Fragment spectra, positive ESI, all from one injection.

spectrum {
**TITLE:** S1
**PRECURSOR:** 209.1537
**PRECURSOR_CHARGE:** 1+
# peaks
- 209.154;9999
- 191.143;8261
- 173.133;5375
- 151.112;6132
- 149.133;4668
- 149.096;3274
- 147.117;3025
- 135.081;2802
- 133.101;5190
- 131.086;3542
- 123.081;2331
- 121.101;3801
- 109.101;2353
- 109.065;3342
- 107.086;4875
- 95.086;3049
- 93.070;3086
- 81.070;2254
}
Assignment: The ion is C13H21O2+. Elutes at 7.8 min.
Annotated peaks: 209.154 = C13H21O2+ precursor; 191.143 = C13H19O+ (H2O lost); 173.133 = C13H17+ (2 H2O lost); 151.112 = C10H15O+ (C3H6O lost); 149.133 = C11H17+ (C2H4O2 lost); 149.096 = C10H13O+ (C3H8O lost); 147.117 = C11H15+ (C2H6O2 lost); 135.081 = C9H11O+ (C4H10O lost); 133.101 = C10H13+ (C3H8O2 lost); 131.086 = C10H11+ (C3H10O2 lost); 123.081 = C8H11O+ (C5H10O lost); 121.101 = C9H13+ (C4H8O2 lost); 109.101 = C8H13+; 109.065 = C7H9O+; 107.086 = C8H11+; 95.086 = C7H11+; 93.070 = C7H9+; 81.070 = C6H9+

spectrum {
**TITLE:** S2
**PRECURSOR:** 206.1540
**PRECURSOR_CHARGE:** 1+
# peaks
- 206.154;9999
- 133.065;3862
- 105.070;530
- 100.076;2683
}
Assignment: The ion is C13H20NO+. Likely class: Benzene and substituted derivatives. Elutes at 8.4 min.
Annotated peaks: 206.154 = C13H20NO+ precursor; 133.065 = C9H9O+ (C4H11N lost); 105.070 = C8H9+; 100.076 = C5H10NO+

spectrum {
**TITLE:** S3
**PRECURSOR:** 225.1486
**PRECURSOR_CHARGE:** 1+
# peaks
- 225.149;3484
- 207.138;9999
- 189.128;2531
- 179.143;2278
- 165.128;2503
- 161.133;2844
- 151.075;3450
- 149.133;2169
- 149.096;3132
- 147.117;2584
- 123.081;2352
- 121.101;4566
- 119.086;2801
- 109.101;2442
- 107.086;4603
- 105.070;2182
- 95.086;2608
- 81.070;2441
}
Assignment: C13H21O3+; most likely C13H20O3 as [M+H]+. No structure assigned. Elutes at 7.8 min.
Annotated peaks: 225.149 = C13H21O3+ precursor; 207.138 = C13H19O2+ (H2O lost); 189.128 = C13H17O+ (2 H2O lost); 179.143 = C12H19O+ (CH2O2 lost); 165.128 = C11H17O+ (C2H4O2 lost); 161.133 = C12H17+ (CH2O2 + H2O lost); 151.075 = C9H11O2+ (C4H10O lost); 149.133 = C11H17+ (C2H4O3 lost); 149.096 = C10H13O+ (C3H8O2 lost); 147.117 = C11H15+ (C2H6O3 lost); 123.081 = C8H11O+; 121.101 = C9H13+; 119.086 = C9H11+; 109.101 = C8H13+; 107.086 = C8H11+; 105.070 = C8H9+; 95.086 = C7H11+; 81.070 = C6H9+

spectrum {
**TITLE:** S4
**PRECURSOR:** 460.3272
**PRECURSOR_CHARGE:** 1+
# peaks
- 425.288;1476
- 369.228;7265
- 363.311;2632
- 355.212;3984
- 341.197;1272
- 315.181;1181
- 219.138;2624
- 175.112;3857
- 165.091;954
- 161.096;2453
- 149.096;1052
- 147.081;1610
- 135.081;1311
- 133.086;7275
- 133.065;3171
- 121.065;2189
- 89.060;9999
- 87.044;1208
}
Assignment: C24H46NO7+; most likely C24H42O7 as [M+NH4]+. No structure assigned. Likely class: Benzene and substituted derivatives. Elutes at 8.6 min.
Annotated peaks: 363.311 = C20H43O5+ (C4H3NO2 lost); 315.181 = C16H27O6+; 219.138 = C14H19O2+; 175.112 = C12H15O+; 165.091 = C10H13O2+; 161.096 = C11H13O+; 149.096 = C10H13O+; 147.081 = C10H11O+; 135.081 = C9H11O+; 133.065 = C9H9O+; 121.065 = C8H9O+; 87.044 = C4H7O2+

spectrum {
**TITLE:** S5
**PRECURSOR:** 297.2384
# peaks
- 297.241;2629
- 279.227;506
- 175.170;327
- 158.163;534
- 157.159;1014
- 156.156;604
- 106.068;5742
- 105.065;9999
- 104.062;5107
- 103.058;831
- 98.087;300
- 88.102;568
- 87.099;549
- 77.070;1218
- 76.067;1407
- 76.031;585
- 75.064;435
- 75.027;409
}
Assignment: Unassigned. Elutes at 8.6 min.

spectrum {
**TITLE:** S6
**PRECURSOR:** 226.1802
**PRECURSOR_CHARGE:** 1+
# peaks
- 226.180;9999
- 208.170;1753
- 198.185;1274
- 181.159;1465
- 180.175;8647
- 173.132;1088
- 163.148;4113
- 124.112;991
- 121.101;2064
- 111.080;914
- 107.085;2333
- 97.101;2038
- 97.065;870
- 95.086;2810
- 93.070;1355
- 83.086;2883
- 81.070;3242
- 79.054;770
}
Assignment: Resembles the [M+H-H2O]+ spectrum of Brassylic acid (O=C(O)CCCCCCCCCCCC(=O)O, m/z 227.1642); the precursor differs by +HN -O. (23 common, 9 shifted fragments) Ion formula C13H24NO2+. Most simply O replaced by NH (such as acid to amide), position undetermined. The formula is firmer than the structure. Elutes at 7.4 min.
Annotated peaks: 226.180 = C13H24NO2+ precursor; 208.170 = C13H22NO+ (H2O lost); 181.159 = C12H21O+ (CH3NO lost); 180.175 = C12H22N+ (CH2O2 lost); 173.132 = C13H17+ (2 H2O + NH3 lost); 163.148 = C12H19+ (CH5NO2 lost); 124.112 = C8H14N+; 121.101 = C9H13+; 111.080 = C7H11O+; 107.085 = C8H11+; 97.101 = C7H13+; 97.065 = C6H9O+; 95.086 = C7H11+; 93.070 = C7H9+; 83.086 = C6H11+; 81.070 = C6H9+; 79.054 = C6H7+

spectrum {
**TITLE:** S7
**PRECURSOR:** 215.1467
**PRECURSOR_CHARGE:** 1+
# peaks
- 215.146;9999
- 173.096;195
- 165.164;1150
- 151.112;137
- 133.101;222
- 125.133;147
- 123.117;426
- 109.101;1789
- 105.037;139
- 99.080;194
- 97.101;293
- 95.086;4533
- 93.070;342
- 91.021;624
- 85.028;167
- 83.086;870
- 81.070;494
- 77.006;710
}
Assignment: C12H23OS+; most likely C12H22OS as [M+H]+. No structure assigned. Elutes at 8.1 min.
Annotated peaks: 215.146 = C12H23OS+ precursor; 165.164 = C12H21+ (H2OS lost); 133.101 = C10H13+ (C2H10OS lost); 123.117 = C9H15+ (C3H8OS lost); 109.101 = C8H13+; 99.080 = C6H11O+; 97.101 = C7H13+; 95.086 = C7H11+; 93.070 = C7H9+; 91.021 = C3H7OS+; 83.086 = C6H11+; 81.070 = C6H9+; 77.006 = C2H5OS+

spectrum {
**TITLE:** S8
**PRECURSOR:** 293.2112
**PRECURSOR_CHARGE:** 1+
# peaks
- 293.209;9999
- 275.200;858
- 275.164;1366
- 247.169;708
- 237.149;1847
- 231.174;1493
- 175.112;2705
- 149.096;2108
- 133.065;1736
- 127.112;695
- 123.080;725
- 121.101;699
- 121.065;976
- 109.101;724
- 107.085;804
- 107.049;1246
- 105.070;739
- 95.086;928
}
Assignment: Unassigned. Elutes at 8.4 min.

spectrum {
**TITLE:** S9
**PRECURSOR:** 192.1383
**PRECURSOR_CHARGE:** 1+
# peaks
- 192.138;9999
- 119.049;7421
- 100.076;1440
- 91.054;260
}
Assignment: DEET, CCN(CC)C(=O)c1cccc(C)c1; C12H17NO, [M+H]+. No standard was run. Likely class: Benzene and substituted derivatives. Elutes at 7.6 min.
Structure candidates for C12H17NO [M+H]+, most likely first: DEET, CCN(CC)C(=O)c1cccc(C)c1, p=0.94; something else, p=0.06
Annotated peaks: 192.138 = C12H18NO+ precursor; 119.049 = C8H7O+ (C4H11N lost); 100.076 = C5H10NO+ (C7H8 lost)

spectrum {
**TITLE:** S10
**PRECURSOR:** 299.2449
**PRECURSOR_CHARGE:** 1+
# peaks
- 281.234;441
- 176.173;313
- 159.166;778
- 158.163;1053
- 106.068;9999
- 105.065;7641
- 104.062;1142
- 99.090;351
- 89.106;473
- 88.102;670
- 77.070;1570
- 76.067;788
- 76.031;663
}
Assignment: No confident match or formula. Elutes at 8.6 min.

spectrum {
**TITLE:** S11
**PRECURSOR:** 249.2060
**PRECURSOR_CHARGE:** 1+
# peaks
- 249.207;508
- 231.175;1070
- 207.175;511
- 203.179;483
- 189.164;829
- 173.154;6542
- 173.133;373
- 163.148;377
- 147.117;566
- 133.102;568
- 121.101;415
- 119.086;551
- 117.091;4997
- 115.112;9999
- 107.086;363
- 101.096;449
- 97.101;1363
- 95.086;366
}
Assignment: C13H29O4+; most likely C13H28O4 as [M+H]+. No structure assigned. Likely class: Organooxygen compounds. Elutes at 8.3 min.
Annotated peaks: 249.207 = C13H29O4+ precursor; 173.154 = C10H21O2+ (C3H8O2 lost); 147.117 = C11H15+; 133.102 = C10H13+; 121.101 = C9H13+; 119.086 = C9H11+; 117.091 = C6H13O2+; 115.112 = C7H15O+; 101.096 = C6H13O+; 97.101 = C7H13+

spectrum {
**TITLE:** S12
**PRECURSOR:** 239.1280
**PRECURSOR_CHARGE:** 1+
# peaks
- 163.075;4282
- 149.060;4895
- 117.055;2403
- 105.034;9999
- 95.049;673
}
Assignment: C13H19O4+; most likely C13H18O4 as [M+H]+. No structure assigned. Likely class: Benzene and substituted derivatives. Elutes at 7.7 min.
Annotated peaks: 163.075 = C10H11O2+ (C3H8O2 lost); 149.060 = C9H9O2+ (C4H10O2 lost); 117.055 = C5H9O3+; 105.034 = C7H5O+; 95.049 = C6H7O+

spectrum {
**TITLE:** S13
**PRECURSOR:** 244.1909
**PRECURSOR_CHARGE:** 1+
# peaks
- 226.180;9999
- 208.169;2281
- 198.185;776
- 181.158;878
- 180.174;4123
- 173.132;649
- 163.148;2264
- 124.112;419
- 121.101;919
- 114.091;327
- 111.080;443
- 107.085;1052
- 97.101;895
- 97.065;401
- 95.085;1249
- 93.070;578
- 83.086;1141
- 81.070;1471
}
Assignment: C13H26NO3+; most likely C13H25NO3 as [M+H]+. No structure assigned. Likely class: Fatty Acyls. Elutes at 7.4 min.
Structure candidates for C13H25NO3 [M+H]+, most likely first: 13-amino-13-oxotridecanoic acid, NC(=O)CCCCCCCCCCCC(=O)O (in silico), p=0.21; something else, p=0.79
Annotated peaks: 226.180 = C13H24NO2+ (H2O lost); 208.169 = C13H22NO+ (2 H2O lost); 198.185 = C12H24NO+ (CH2O2 lost); 181.158 = C12H21O+ (CH5NO2 lost); 180.174 = C12H22N+ (CH2O2 + H2O lost); 173.132 = C13H17+ (H9NO3 lost); 163.148 = C12H19+ (CH7NO3 lost); 124.112 = C8H14N+; 121.101 = C9H13+; 111.080 = C7H11O+; 107.085 = C8H11+; 97.101 = C7H13+; 97.065 = C6H9O+; 95.085 = C7H11+; 93.070 = C7H9+; 83.086 = C6H11+; 81.070 = C6H9+

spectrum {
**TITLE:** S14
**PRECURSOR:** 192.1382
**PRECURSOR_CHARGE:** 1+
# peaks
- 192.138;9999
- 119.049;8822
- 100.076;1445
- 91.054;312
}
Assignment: DEET, CCN(CC)C(=O)c1cccc(C)c1; C12H17NO, [M+H]+. No standard was run. Likely class: Benzene and substituted derivatives. Elutes at 7.5 min.
Structure candidates for C12H17NO [M+H]+, most likely first: DEET, CCN(CC)C(=O)c1cccc(C)c1, p=0.94; something else, p=0.06
Annotated peaks: 192.138 = C12H18NO+ precursor; 119.049 = C8H7O+ (C4H11N lost); 100.076 = C5H10NO+ (C7H8 lost)

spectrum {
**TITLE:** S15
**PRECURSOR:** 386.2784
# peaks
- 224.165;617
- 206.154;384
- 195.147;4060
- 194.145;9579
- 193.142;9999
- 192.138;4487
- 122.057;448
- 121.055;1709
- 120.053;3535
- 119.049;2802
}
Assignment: Unknown. Elutes at 7.9 min.

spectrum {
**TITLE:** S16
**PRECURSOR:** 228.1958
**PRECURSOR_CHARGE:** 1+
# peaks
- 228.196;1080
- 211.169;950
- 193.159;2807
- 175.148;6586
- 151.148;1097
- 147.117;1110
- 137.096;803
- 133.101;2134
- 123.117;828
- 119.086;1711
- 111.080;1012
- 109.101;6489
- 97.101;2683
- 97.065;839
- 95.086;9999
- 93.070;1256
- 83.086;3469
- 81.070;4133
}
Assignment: The ion is C13H26NO2+. Likely class: Fatty Acyls. Elutes at 8.2 min.
Annotated peaks: 228.196 = C13H26NO2+ precursor; 211.169 = C13H23O2+ (NH3 lost); 193.159 = C13H21O+ (H2O + NH3 lost); 175.148 = C13H19+ (2 H2O + NH3 lost); 151.148 = C11H19+ (C2H7NO2 lost); 147.117 = C11H15+ (C2H11NO2 lost); 133.101 = C10H13+ (C3H13NO2 lost); 123.117 = C9H15+; 119.086 = C9H11+; 111.080 = C7H11O+; 109.101 = C8H13+; 97.101 = C7H13+; 97.065 = C6H9O+; 95.086 = C7H11+; 93.070 = C7H9+; 83.086 = C6H11+; 81.070 = C6H9+

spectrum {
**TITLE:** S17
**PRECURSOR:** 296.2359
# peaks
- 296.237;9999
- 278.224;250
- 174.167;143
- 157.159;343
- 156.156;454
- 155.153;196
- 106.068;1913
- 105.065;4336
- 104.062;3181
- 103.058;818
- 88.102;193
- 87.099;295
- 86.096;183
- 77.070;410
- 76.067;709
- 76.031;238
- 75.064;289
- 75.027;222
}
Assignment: No annotation. Elutes at 8.6 min.

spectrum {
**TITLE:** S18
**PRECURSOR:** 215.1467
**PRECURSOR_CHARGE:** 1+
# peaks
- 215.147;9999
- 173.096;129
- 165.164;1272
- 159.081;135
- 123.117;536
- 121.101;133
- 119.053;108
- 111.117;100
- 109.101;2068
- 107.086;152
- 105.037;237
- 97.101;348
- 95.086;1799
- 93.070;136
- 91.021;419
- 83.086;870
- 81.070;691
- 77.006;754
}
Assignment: C12H23OS+; most likely C12H22OS as [M+H]+. No structure assigned. Elutes at 8.4 min.
Annotated peaks: 215.147 = C12H23OS+ precursor; 165.164 = C12H21+ (H2OS lost); 123.117 = C9H15+ (C3H8OS lost); 121.101 = C9H13+ (C3H10OS lost); 119.053 = C5H11OS+ (C7H12 lost); 111.117 = C8H15+; 109.101 = C8H13+; 107.086 = C8H11+; 105.037 = C4H9OS+; 97.101 = C7H13+; 95.086 = C7H11+; 93.070 = C7H9+; 91.021 = C3H7OS+; 83.086 = C6H11+; 81.070 = C6H9+; 77.006 = C2H5OS+

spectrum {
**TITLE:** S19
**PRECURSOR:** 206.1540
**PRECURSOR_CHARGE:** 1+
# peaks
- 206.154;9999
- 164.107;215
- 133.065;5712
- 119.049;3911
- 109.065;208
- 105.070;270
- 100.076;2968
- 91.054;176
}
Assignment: C13H20NO+; most likely C13H19NO as [M+H]+. No structure assigned. Likely class: Benzene and substituted derivatives. Elutes at 8.5 min.
Annotated peaks: 206.154 = C13H20NO+ precursor; 133.065 = C9H9O+ (C4H11N lost); 119.049 = C8H7O+ (C5H13N lost); 105.070 = C8H9+; 100.076 = C5H10NO+

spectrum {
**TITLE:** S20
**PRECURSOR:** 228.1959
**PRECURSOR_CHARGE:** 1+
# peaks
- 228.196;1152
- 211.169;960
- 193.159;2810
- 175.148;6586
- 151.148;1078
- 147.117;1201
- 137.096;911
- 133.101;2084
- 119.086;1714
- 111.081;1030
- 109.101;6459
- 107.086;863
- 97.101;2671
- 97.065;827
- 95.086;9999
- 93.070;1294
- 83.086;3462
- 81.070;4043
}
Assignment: The ion is C13H26NO2+. Likely class: Fatty Acyls. Elutes at 8.1 min.
Annotated peaks: 228.196 = C13H26NO2+ precursor; 211.169 = C13H23O2+ (NH3 lost); 193.159 = C13H21O+ (H2O + NH3 lost); 175.148 = C13H19+ (2 H2O + NH3 lost); 151.148 = C11H19+ (C2H7NO2 lost); 147.117 = C11H15+ (C2H11NO2 lost); 133.101 = C10H13+ (C3H13NO2 lost); 119.086 = C9H11+; 111.081 = C7H11O+; 109.101 = C8H13+; 107.086 = C8H11+; 97.101 = C7H13+; 97.065 = C6H9O+; 95.086 = C7H11+; 93.070 = C7H9+; 83.086 = C6H11+; 81.070 = C6H9+

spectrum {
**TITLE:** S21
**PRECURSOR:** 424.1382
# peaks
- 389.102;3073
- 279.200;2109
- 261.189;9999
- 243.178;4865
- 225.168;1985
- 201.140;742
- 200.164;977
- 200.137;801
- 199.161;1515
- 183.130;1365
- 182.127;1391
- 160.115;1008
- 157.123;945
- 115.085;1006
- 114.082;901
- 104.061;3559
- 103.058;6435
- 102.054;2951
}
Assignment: Unknown. Elutes at 8.6 min.

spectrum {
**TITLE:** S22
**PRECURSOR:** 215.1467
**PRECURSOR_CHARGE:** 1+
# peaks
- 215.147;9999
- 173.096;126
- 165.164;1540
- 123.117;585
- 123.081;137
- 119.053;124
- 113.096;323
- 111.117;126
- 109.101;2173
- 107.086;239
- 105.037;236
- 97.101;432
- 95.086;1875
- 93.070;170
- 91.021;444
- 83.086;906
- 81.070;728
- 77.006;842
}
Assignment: C12H23OS+; most likely C12H22OS as [M+H]+. No structure assigned. Elutes at 8.5 min.
Annotated peaks: 215.147 = C12H23OS+ precursor; 165.164 = C12H21+ (H2OS lost); 123.117 = C9H15+ (C3H8OS lost); 123.081 = C8H11O+ (C4H12S lost); 119.053 = C5H11OS+ (C7H12 lost); 113.096 = C7H13O+; 111.117 = C8H15+; 109.101 = C8H13+; 107.086 = C8H11+; 105.037 = C4H9OS+; 97.101 = C7H13+; 95.086 = C7H11+; 93.070 = C7H9+; 91.021 = C3H7OS+; 83.086 = C6H11+; 81.070 = C6H9+; 77.006 = C2H5OS+

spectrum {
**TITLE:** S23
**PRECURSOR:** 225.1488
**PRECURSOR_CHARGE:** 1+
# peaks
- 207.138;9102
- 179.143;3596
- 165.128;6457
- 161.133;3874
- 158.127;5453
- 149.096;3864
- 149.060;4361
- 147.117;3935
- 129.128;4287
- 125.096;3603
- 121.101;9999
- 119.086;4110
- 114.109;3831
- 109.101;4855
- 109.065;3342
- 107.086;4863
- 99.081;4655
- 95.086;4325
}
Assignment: C13H21O3+; most likely C13H20O3 as [M+H]+. No structure assigned. Elutes at 7.7 min.
Annotated peaks: 207.138 = C13H19O2+ (H2O lost); 179.143 = C12H19O+ (CH2O2 lost); 165.128 = C11H17O+ (C2H4O2 lost); 161.133 = C12H17+ (CH2O2 + H2O lost); 149.096 = C10H13O+ (C3H8O2 lost); 147.117 = C11H15+ (C2H6O3 lost); 129.128 = C8H17O+ (C5H4O2 lost); 125.096 = C8H13O+; 121.101 = C9H13+; 119.086 = C9H11+; 109.101 = C8H13+; 109.065 = C7H9O+; 107.086 = C8H11+; 99.081 = C6H11O+; 95.086 = C7H11+

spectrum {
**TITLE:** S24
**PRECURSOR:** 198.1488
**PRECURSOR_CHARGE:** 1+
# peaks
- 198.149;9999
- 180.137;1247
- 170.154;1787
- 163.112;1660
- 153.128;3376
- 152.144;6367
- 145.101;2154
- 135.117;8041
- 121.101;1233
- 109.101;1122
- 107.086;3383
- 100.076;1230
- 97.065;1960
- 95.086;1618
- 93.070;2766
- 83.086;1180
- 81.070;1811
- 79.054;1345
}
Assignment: The ion is C11H20NO2+. Elutes at 7.5 min.
Annotated peaks: 198.149 = C11H20NO2+ precursor; 170.154 = C10H20NO+ (CO lost); 163.112 = C11H15O+ (H2O + NH3 lost); 153.128 = C10H17O+ (CH3NO lost); 152.144 = C10H18N+ (CH2O2 lost); 145.101 = C11H13+ (2 H2O + NH3 lost); 135.117 = C10H15+ (CH5NO2 lost); 121.101 = C9H13+ (C2H7NO2 lost); 109.101 = C8H13+ (C3H7NO2 lost); 107.086 = C8H11+ (C3H9NO2 lost); 100.076 = C5H10NO+ (C6H10O lost); 97.065 = C6H9O+; 95.086 = C7H11+; 93.070 = C7H9+; 83.086 = C6H11+; 81.070 = C6H9+; 79.054 = C6H7+

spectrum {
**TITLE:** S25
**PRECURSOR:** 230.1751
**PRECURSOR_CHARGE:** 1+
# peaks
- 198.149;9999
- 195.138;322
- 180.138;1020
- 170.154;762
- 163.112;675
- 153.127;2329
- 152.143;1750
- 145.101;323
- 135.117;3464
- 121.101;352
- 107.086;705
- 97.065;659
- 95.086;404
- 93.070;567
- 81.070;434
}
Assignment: C12H24NO3+; most likely C12H23NO3 as [M+H]+. No structure assigned. Likely class: Fatty Acyls. Elutes at 7.5 min.
Annotated peaks: 198.149 = C11H20NO2+ (CH4O lost); 180.138 = C11H18NO+ (CH6O2 lost); 170.154 = C10H20NO+ (C2H4O2 lost); 163.112 = C11H15O+ (CH9NO2 lost); 153.127 = C10H17O+ (C2H7NO2 lost); 152.143 = C10H18N+ (C2H6O3 lost); 135.117 = C10H15+ (C2H9NO3 lost); 107.086 = C8H11+; 97.065 = C6H9O+; 95.086 = C7H11+; 93.070 = C7H9+; 81.070 = C6H9+

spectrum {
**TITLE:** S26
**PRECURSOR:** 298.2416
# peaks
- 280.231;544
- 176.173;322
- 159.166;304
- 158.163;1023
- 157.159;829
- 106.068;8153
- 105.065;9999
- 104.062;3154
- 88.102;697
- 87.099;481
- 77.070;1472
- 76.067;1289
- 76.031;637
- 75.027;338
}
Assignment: No annotation. Elutes at 8.6 min.

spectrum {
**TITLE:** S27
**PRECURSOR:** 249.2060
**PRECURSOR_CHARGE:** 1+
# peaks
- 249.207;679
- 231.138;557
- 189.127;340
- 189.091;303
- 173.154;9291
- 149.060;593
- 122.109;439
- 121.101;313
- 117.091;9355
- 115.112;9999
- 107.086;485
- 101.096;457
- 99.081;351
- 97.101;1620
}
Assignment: The ion is C13H29O4+. Likely class: Organooxygen compounds. Elutes at 8.2 min.
Annotated peaks: 249.207 = C13H29O4+ precursor; 173.154 = C10H21O2+ (C3H8O2 lost); 117.091 = C6H13O2+; 115.112 = C7H15O+; 107.086 = C8H11+; 101.096 = C6H13O+; 97.101 = C7H13+

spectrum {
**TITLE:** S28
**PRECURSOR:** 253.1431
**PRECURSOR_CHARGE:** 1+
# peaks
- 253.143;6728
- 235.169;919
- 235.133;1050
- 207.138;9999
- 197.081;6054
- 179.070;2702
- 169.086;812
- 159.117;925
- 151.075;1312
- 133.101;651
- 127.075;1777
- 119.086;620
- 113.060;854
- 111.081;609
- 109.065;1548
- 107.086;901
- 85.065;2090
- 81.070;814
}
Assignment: C14H21O4+; most likely C14H20O4 as [M+H]+. No structure assigned. Elutes at 8.0 min.
Annotated peaks: 253.143 = C14H21O4+ precursor; 235.133 = C14H19O3+ (H2O lost); 207.138 = C13H19O2+ (CH2O2 lost); 197.081 = C10H13O4+ (C4H8 lost); 179.070 = C10H11O3+ (C4H10O lost); 169.086 = C9H13O3+ (C5H8O lost); 159.117 = C12H15+ (C2H6O4 lost); 151.075 = C9H11O2+; 133.101 = C10H13+; 127.075 = C7H11O2+; 119.086 = C9H11+; 113.060 = C6H9O2+; 111.081 = C7H11O+; 109.065 = C7H9O+; 107.086 = C8H11+; 85.065 = C5H9O+; 81.070 = C6H9+

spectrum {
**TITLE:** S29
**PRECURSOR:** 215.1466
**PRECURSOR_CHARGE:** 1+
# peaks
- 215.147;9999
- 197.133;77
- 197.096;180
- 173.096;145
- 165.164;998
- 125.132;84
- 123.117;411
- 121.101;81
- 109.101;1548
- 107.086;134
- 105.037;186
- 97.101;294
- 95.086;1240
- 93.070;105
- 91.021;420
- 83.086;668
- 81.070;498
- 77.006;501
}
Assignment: C12H23OS+; most likely C12H22OS as [M+H]+. No structure assigned. Elutes at 8.2 min.
Annotated peaks: 215.147 = C12H23OS+ precursor; 165.164 = C12H21+ (H2OS lost); 125.132 = C9H17+ (C3H6OS lost); 123.117 = C9H15+ (C3H8OS lost); 121.101 = C9H13+ (C3H10OS lost); 109.101 = C8H13+; 107.086 = C8H11+; 105.037 = C4H9OS+; 97.101 = C7H13+; 95.086 = C7H11+; 93.070 = C7H9+; 91.021 = C3H7OS+; 83.086 = C6H11+; 81.070 = C6H9+; 77.006 = C2H5OS+

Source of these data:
Source given for the study: environmental samples
Instrument: Q Exactive
Study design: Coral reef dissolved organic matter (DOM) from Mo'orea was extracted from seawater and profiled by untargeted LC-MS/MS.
Method: Q Exactive LC-MS/MS, PPL extract
Setting: coral reef, Mo'orea
Material: seawater DOM (PPL extract)
Title: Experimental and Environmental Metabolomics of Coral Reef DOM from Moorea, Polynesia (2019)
